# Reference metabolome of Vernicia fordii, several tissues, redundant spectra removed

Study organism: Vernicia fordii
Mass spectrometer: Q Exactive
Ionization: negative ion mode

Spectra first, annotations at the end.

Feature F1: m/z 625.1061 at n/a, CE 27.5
strong (>30%): 625.1059 [precursor] 299.9916 298.9841
medium (5-30%): 463.0526 [C20H15O13-] 300.9969 270.9890
weak (<5%): 464.0532 462.0476 312.9994 242.9939
Feature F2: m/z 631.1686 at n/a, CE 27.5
strong (>30%): 631.1695 [precursor] 169.0138 [C7H5O5-] 125.0237 [C6H5O3-]
medium (5-30%): 479.1589 461.1458 [C23H25O10-] 300.9995 209.0820 [C11H13O4-] 195.0661 [C10H11O4-] 194.0584 [C10H10O4-•] 179.0346 [C9H7O4-] 168.0062 [C7H4O5-•] 165.0554 [C9H9O3-] 161.0241 [C9H5O3-] 151.0033 150.0316 [C8H6O3-•] 140.0111 [C6H4O4-•] 139.0028 123.0080 107.0129
weak (<5%): 541.2325 289.0728 [C15H13O6-] 275.0204 [C13H7O7-] 211.0246 [C9H7O6-] 176.0474 165.0914 [C10H13O2-] 165.0184 151.0396 [C8H7O3-] 149.0236 137.0237 [C7H5O3-] 124.0157 111.0080 [C5H3O3-] 96.9592 95.0128 88.9871 [C2HO4-] 71.0127 59.0125
Feature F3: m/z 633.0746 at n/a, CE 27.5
strong (>30%): 633.0745 [precursor] 300.9996
medium (5-30%): 463.0524 [C20H15O13-] 302.0031 275.0204 [C13H7O7-] 273.0051 245.0094 229.0143
weak (<5%): 299.9911 283.9962 274.0118 258.0169 257.0095 249.0412 231.0294 203.0353 201.0191 185.0241 173.0238 169.0139 145.0287 125.0240 123.0081
Feature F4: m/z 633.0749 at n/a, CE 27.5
strong (>30%): 300.9997
medium (5-30%): 633.0748 [precursor] 302.0030 275.0203 [C13H7O7-] 273.0048 257.0094 245.0094 229.0143 201.0195
weak (<5%): 463.0531 299.9917 283.9969 274.0130 258.0167 231.0295 217.0139 203.0350 189.0195 185.0242 175.0395 173.0242 169.0137 145.0289 125.0238 123.0082
Feature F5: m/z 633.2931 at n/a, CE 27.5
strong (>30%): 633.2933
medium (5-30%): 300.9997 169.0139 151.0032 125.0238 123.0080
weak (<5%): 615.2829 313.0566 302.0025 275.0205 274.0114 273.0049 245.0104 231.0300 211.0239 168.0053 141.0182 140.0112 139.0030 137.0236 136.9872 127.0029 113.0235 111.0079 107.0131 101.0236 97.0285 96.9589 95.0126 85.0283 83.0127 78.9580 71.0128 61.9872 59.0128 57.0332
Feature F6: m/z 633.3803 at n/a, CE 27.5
strong (>30%): 633.3808 [precursor] 161.0239 [C9H5O3-]
medium (5-30%): 135.0446 [C8H7O2-] 133.0288 [C8H5O2-]
weak (<5%): 300.9995 178.0270 162.0273 137.0239 134.0373 119.0344
Feature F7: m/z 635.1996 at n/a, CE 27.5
strong (>30%): 635.1992 [precursor] 169.0138 [C7H5O5-] 125.0237 [C6H5O3-]
medium (5-30%): 573.1264 [C27H25O14- (loss of C3H10O)] 483.1883 [C23H31O11-] 465.1771 [C23H29O10-] 168.0058 [C7H4O5-•] 151.0030 140.0110 [C6H4O4-•] 139.0030 123.0080 107.0130
weak (<5%): 484.1921 421.1140 313.0566 [C13H13O9-] 300.9997 271.0466 211.0251 [C9H7O6-] 177.0398 170.0171 141.0186 136.9873 129.0186 128.9010 127.0029 124.0161 111.0079 [C5H3O3-] 101.0234 97.0285 96.9591 95.0128 85.0285 83.0128 71.0126 69.0333 59.0128
Feature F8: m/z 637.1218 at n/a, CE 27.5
strong (>30%): 637.1213 [precursor] 329.0310 [C16H9O8-] 314.0075 312.9998 298.9839 297.9763 270.9890
medium (5-30%): 330.0340 328.0233 315.0116 299.9893 285.0049 269.9813 145.0289 [C9H5O2-] 117.0338 [C8H5O-]
weak (<5%): 286.0112 283.9971 271.9930 169.0142 125.0237 119.0495

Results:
F1 (625.1061): Ion C26H25O18-, likely [M-H]- of C26H26O18; structure open.
F2 (631.1686): Ion C30H31O15-, likely [M-H]- of C30H32O15; structure open. Estimated probability 0.97.
Possible structures for C30H32O15 [M-H]- (probability): Galloylalbiflorin, CC12CC(O)C3CC1(OC1OC(COC(=O)c4cc(O)c(O)c(O)c4)C(O)C(O)C1O)C3(COC(=O)c1ccccc1)C(=O)O2, p=0.06 | Galloylpaeoniflorin, CC12CC3(O)OC(O1)C1(COC(=O)c4ccccc4)C3CC21OC1OC(COC(=O)c2cc(O)c(O)c(O)c2)C(O)C(O)C1O, p=0.03 | CC(CCc1ccc(O)cc1)OC1OC(COC(=O)c2cc(O)c(O)c(O)c2)C(OC(=O)c2cc(O)c(O)c(O)c2)C(O)C1O (in silico), p=0.03 | something else, p=0.88
F3 (633.0746): Ion C27H21O18-, likely [M-H]- of C27H22O18; structure open. Likely class: Tannins. Estimated probability 1.00.
F4 (633.0749): Ion C27H21O18-, likely [M-H]- of C27H22O18; structure open. Likely class: Tannins.
F5 (633.2931): No annotation.
F6 (633.3803): Ion C39H53O7-, likely [M-H]- of C39H54O7; structure open. Likely class: Prenol lipids. Estimated probability 0.99.
F7 (635.1996): Ion C30H35O15-, likely [M-H]- of C30H36O15; structure open.
Possible structures for C30H36O15 [M-H]- (probability): CC(C)(O)C1CC=C(COC2OC(COC(=O)c3cc(O)c(O)c(O)c3)C(OC(=O)c3cc(O)c(O)c(O)c3)C(O)C2O)CC1, p=0.11 | something else, p=0.89
F8 (637.1218): Ion C31H25O15-, likely [M-H]- of C31H26O15; structure open.
